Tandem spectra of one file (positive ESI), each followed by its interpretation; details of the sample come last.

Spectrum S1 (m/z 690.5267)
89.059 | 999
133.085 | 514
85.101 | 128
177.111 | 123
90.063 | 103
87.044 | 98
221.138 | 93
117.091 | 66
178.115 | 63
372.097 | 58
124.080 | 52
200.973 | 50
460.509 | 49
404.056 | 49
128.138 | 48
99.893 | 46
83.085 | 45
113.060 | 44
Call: The ion is C39H73NNaO7+. Another ion of the same compound would help confirm this. RT = 316 s Collision energy 35.
Peaks: 117.091 C6H13O2+; 113.060 C6H9O2+; 87.044 C4H7O2+; 85.101 C6H13+; 83.085 C6H11+

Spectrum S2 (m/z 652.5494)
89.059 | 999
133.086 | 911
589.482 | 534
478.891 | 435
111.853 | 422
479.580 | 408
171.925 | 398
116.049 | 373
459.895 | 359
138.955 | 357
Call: The ion is C39H74NO6+. RT = 318 s Collision energy 35.
Peaks: 589.482 C37H65O5+

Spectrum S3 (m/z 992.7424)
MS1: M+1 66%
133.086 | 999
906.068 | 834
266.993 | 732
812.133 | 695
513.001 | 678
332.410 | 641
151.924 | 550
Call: Unassigned. RT = 320 s Collision energy 35.

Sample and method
Source: Homo sapiens
MS platform: Obitrap ID-X Tribrid
Study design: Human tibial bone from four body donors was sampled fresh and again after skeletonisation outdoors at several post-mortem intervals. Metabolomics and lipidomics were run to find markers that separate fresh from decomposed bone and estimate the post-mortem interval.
This injection: time: 2-10 days (fresh, pre-placement); method: reversed-phase C18, positive ESI, lipidomics; decomposition stage: Fresh; material: tibial bone; clinical group: deceased body donor
Study: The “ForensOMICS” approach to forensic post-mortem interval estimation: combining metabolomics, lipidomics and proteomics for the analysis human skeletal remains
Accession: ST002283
